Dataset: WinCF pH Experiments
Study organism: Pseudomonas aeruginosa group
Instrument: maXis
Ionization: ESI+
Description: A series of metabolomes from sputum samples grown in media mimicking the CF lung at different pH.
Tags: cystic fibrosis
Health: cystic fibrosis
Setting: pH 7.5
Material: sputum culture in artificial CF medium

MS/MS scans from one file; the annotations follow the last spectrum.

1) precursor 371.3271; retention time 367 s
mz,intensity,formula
81.0685,5,
95.0849,9,C7H11+
107.0517,5,
109.1043,5,
124.0857,5,
137.0966,4,C9H13O+
137.1328,17,C10H17+
138.9861,4,
144.0510,4,
154.8980,5,
211.2072,7,
237.2203,5,C16H29O+
263.1443,5,
268.1498,4,
268.2641,100,C17H34NO+
269.2678,13,
270.2745,5,
271.0285,4,
295.2187,4,
359.2407,4,
2) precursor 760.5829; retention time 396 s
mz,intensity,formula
86.8802,15,
107.9687,15,
159.0794,13,C11H11O+
162.0491,16,
184.0730,100,
184.1016,15,
185.0772,23,
201.0484,10,
209.1155,11,
222.8973,11,
227.2093,12,
262.9183,11,
312.3174,11,
313.2877,14,C23H37+
354.8981,12,
440.7605,10,
454.1736,10,
496.3408,11,C24H51NO7P+
524.3823,12,
563.1502,11,
619.6050,12,C41H79O3+
756.6398,11,
3) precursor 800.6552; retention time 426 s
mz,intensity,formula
124.0444,11,
135.1137,13,
184.0744,100,
185.0827,11,C12H11NO+•
252.2696,10,C17H34N+
264.2692,25,C18H34N+
265.2702,9,
280.9547,10,
283.1714,10,
286.8965,11,
381.2229,11,
387.1881,10,
514.2224,9,
529.2141,9,
602.5846,26,C40H76NO2+
603.6011,19,
604.6022,10,C40H78NO2+
617.5876,9,C41H77O3+
620.6038,17,
621.6024,10,
694.8780,9,
782.6389,15,C46H89NO6P+ (H2O lost)
4) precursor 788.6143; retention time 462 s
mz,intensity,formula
184.0726,100,
185.0773,12,
605.5496,12,C39H73O4+
606.5579,5,
786.6080,5,
788.6127,6,C44H87NO8P+ (precursor)
5) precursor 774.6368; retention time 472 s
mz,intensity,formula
109.1027,9,
139.0562,7,
153.1661,7,
183.8457,7,
184.0732,100,
186.0895,6,C5H17NO4P+
253.1356,6,
264.2644,8,
286.9943,7,
321.2437,10,C20H33O3+
392.2922,7,
449.2928,7,
449.3267,7,
477.2729,6,
513.7900,8,
591.5464,12,
630.5535,8,C37H77NO4P+
633.5779,10,C41H77O4+
634.5901,10,C37H81NO4P+
675.6363,7,C41H88O4P+ (C3HNO3 lost)
772.6212,11,
774.6320,11,C44H89NO7P+ (precursor)
6) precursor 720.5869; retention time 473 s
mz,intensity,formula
138.0559,10,
164.9258,9,
184.0739,100,
186.0720,7,
245.2720,8,
261.1552,8,
279.8163,8,
282.2795,7,C18H36NO+
291.2274,9,
295.1877,7,
309.2933,10,
350.2650,8,
393.2752,8,C20H42O5P+
394.6634,7,
419.2604,12,
429.2810,7,
574.5621,8,
577.5157,19,C37H69O4+
578.5231,9,C33H73NO4P+
579.5491,9,
580.5383,7,
720.5945,13,C40H83NO7P+ (precursor)
7) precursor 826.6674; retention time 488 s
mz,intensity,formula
98.0003,7,
111.1164,6,C8H15+
123.1118,6,
155.0983,6,
161.1243,6,
184.0732,100,
204.0892,10,
252.2669,11,C17H34N+
264.2651,15,
265.2762,9,
266.2876,10,
379.2526,7,
385.1722,6,
417.2941,6,
628.6035,12,C42H78NO2+
629.6040,9,
646.6169,7,
689.6463,11,C45H85O4+
808.6552,7,C48H91NO6P+ (H2O lost)
822.6378,7,
823.6455,8,
826.6676,9,C48H93NO7P+ (precursor)
8) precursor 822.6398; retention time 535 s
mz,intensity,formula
97.1010,11,C7H13+
104.1083,9,
123.1228,10,
164.9287,9,
184.0738,100,
185.0755,22,
186.0733,20,
204.0855,15,
241.1981,12,
257.2537,9,
264.2694,16,C18H34N+
301.1701,11,
335.2810,10,
343.2258,9,
467.2116,11,
472.3559,10,C26H51NO4P+
509.5625,9,C35H73O+
549.2551,10,
614.5970,9,
819.6819,12,
820.6951,17,
822.6357,82,C48H89NO7P+ (precursor)
9) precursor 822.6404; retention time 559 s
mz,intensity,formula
63.9482,4,
132.1015,4,C6H14NO2+
184.0733,100,
184.1135,4,
185.0765,14,
186.0797,4,
194.1221,4,
206.0940,5,C8H17NO3P+
232.1136,5,
375.2791,4,
386.3437,5,C26H44NO+
440.3061,4,
510.5639,5,
523.5909,5,
541.4340,4,
765.6287,4,
822.6437,11,C48H89NO7P+ (precursor)
10) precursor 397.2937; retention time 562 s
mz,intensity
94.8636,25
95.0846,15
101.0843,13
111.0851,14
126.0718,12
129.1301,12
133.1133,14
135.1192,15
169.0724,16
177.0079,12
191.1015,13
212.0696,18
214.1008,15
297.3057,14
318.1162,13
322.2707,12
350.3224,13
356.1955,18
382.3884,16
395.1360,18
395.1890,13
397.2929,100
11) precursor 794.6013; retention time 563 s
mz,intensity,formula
123.1185,7,
125.0004,6,C2H6O4P+
184.0743,100,
184.1033,12,
185.0090,7,
185.0798,9,
227.2034,7,
244.1152,7,
264.2674,7,C18H34N+
308.8424,7,
352.3191,9,C22H42NO2+
377.2627,7,
403.3229,7,
482.5493,8,
508.5402,12,
510.5624,9,C34H72NO+
512.5872,7,
605.5544,20,C42H71NO+•
606.5487,9,
653.5414,10,
655.5522,7,
794.6071,14,C46H85NO7P+ (precursor)
12) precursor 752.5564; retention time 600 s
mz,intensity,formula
147.1188,10,
171.1145,9,
184.0719,100,
185.0753,18,
186.0780,16,
193.1206,9,
247.2150,9,
337.2722,10,C21H37O3+
338.2868,9,
339.2885,12,C21H39O3+
361.2737,38,C23H37O3+
362.2764,13,
363.2847,13,
364.2512,10,
389.3110,25,
392.2922,17,
570.5112,14,
605.5337,11,
607.5548,11,
613.5449,17,
614.5469,16,
694.5110,16,
13) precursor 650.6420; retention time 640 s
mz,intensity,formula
109.1056,7,
121.0648,7,C8H9O+
121.1020,8,C9H13+
133.0879,9,
166.1103,9,
169.8355,7,
179.1803,8,C13H23+
195.1758,7,
211.2249,8,
252.2687,12,C17H34N+
262.2472,26,
263.2570,8,
264.2691,100,C18H34N+
265.2733,23,
266.2842,8,C18H36N+
280.2635,13,C18H34NO+
282.2766,14,
555.7779,7,
614.6169,10,
631.6462,9,
632.6336,10,C42H82NO2+ (H2O lost)
647.4635,8,
14) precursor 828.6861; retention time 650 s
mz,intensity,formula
104.1246,5,
184.0733,100,
184.1233,4,
185.0757,11,
186.0759,4,
252.2760,4,
264.2686,12,C18H34N+
292.3022,4,
394.3555,8,
417.2375,4,C21H38O6P+
418.7331,4,
630.6214,7,
631.6254,9,
632.6332,8,C42H82NO2+
810.6863,5,
825.7261,5,
826.6598,5,
15) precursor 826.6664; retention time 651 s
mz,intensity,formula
133.0811,6,
166.0989,9,
184.0732,100,
185.0733,8,
211.0864,5,
264.2691,19,C18H34N+
334.2921,6,
365.2255,5,
385.2778,7,
406.3787,6,
605.5588,6,C36H78O4P+
619.6512,6,
630.6235,9,
631.6224,8,
648.6250,11,C42H82NO3+
649.6248,7,C46H81O+
687.6231,8,
688.6287,6,
689.6516,11,
771.6155,5,
810.6830,6,
812.7031,6,
16) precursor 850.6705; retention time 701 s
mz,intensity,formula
121.0997,13,
124.9981,9,
174.1288,12,
184.0728,45,
185.0872,10,
233.1623,10,
263.2760,10,
264.2607,10,
356.0706,11,
357.0656,12,
372.0949,21,
411.3340,10,
445.1101,9,
523.3218,11,
556.4760,12,
560.2101,9,
579.5272,13,
661.5877,10,C39H82O5P+
670.6295,14,
700.5529,10,
848.6730,9,
850.6685,100,C50H93NO7P+ (precursor)
17) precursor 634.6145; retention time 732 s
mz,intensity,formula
83.0527,18,
123.1154,14,
131.8776,14,
161.1369,14,
207.2141,14,
238.2560,15,
250.2542,21,C17H32N+
252.2653,22,
264.2673,100,C18H34N+
268.2987,93,C18H38N+
282.2776,30,C18H36NO+
297.1409,15,
329.1546,14,
338.2688,19,C20H36NO3+
350.3815,13,
514.4881,14,
615.6296,15,
616.6016,17,C41H78NO2+ (H2O lost)
616.6406,17,
618.6521,16,
632.3943,21,
632.6118,36,
18) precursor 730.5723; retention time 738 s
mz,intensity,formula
69.9318,7,
97.0678,7,
97.1011,8,C7H13+
125.0004,11,C2H6O4P+
125.1293,8,
167.8235,7,
184.0735,100,
185.0739,7,
231.2210,10,
266.2584,8,
271.2802,8,
309.2372,8,
337.2707,13,
338.2907,9,
339.2894,33,C21H39O3+
340.2929,8,
357.2688,7,
404.4294,8,
415.3878,8,
441.3158,9,
587.5591,8,
687.4725,7,
19) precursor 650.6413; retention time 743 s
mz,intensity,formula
211.2017,5,
252.2683,12,C17H34N+
264.2694,100,C18H34N+
265.2713,10,
282.2764,23,
283.2815,7,
292.3004,7,C20H38N+
616.5993,7,C41H78NO2+ (CH6O lost)
632.6313,7,C42H82NO2+ (H2O lost)
633.5951,4,
633.6351,4,
634.6132,5,C41H80NO3+ (CH4 lost)
647.4718,4,
20) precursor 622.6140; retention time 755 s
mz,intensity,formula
95.0865,9,C7H11+
109.1038,11,
121.1027,9,
130.1646,11,
143.0809,16,
173.1340,11,
205.1082,9,
236.2404,12,
236.2663,11,
252.2651,12,
264.2708,100,
264.3197,15,
265.2773,19,
267.2103,9,
282.2790,21,C18H36NO+
282.3185,9,
283.3158,12,
340.3713,17,
480.5167,10,
530.5513,9,
604.6023,10,C40H78NO2+ (H2O lost)
619.5988,16,
21) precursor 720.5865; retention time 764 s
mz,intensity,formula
97.0992,11,
101.0696,11,
142.0728,9,
153.1242,10,
184.0739,100,
187.1838,11,
223.1498,10,
230.1372,12,C11H20NO4+
265.1828,11,C19H23N+•
351.2379,13,
367.1807,9,
384.0186,12,
425.3690,12,
461.2419,9,
464.3636,9,
465.2764,9,
577.5141,21,
578.5154,11,
579.5328,11,C37H71O4+
697.4217,13,
718.6842,11,
720.5889,27,C40H83NO7P+ (precursor)
22) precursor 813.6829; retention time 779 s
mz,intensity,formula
79.9998,8,
104.1043,10,
109.0974,8,
110.1004,7,
117.0932,7,
133.0851,7,
133.1063,7,
146.9883,13,
164.9952,7,C4H6O5P+
173.1206,8,
183.9318,8,
184.0731,100,
184.1151,8,
185.0735,11,
208.0017,7,
264.2691,13,C18H34N+
295.3345,6,C21H43+
321.2791,8,C21H37O2+
411.3465,6,
480.2126,7,
726.6247,7,
813.6851,8,C47H94N2O6P+ (precursor)

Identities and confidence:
1 (371.3271): Ion formula C21H43N2O3+; adduct and structure open.
2 (760.5829): Fragments are those of a phosphatidylcholine. Mass fits PC 34:1, C42H82NO8P, as [M+H]+.
3 (800.6552): [M+H]+ of PC O-38:2, C46H90NO7P (rule-based lipid annotation).
4 (788.6143): [M+H]+ of PC 36:1, C44H86NO8P (rule-based lipid annotation).
5 (774.6368): Lipid: PC O-36:1 (C44H88NO7P, [M+H]+).
6 (720.5869): ether phosphatidylcholine; PC O-32:0; C40H82NO7P; [M+H]+.
7 (826.6674): Lipid: PC O-40:3 (C48H92NO7P, [M+H]+).
8 (822.6398): Lipid: PC O-40:5 (C48H88NO7P, [M+H]+). Sum composition; the individual chains are not resolved.
9 (822.6404): Level 3: PC O-40:5 | C48H88NO7P | [M+H]+.
10 (397.2937): Unknown.
11 (794.6013): [M+H]+ of PC O-38:5, C46H84NO7P (rule-based lipid annotation).
12 (752.5564): Best ion formula, uncertain: C43H79NO7P+. Class: Glycerophospholipids.
13 (650.6420): Cer 18:1;O2/24:0, C42H83NO3, [M+H]+; ceramide by its class-specific fragments.
14 (828.6861): [M+H]+ of PC O-40:2, C48H94NO7P (rule-based lipid annotation).
15 (826.6664): ether phosphatidylcholine; PC O-40:3; C48H92NO7P; [M+H]+.
16 (850.6705): Lipid: PC O-42:5 (C50H92NO7P, [M+H]+).
17 (634.6145): Cer 18:1;O2/23:1, C41H79NO3, [M+H]+; ceramide by its class-specific fragments.
18 (730.5723): Ion formula C41H81NO7P+; adduct and structure open. Class: Glycerophospholipids.
19 (650.6413): Cer 18:1;O2/24:0, C42H83NO3, [M+H]+; ceramide by its class-specific fragments.
20 (622.6140): Head-group and chain ions give ceramide: Cer 18:1;O2/22:0, C40H79NO3, [M+H]+.
21 (720.5865): Lipid: PC O-32:0 (C40H82NO7P, [M+H]+).
22 (813.6829): Level 3: SM 42:2;O2 | C47H93N2O6P | [M+H]+. Sum composition; the individual chains are not resolved.
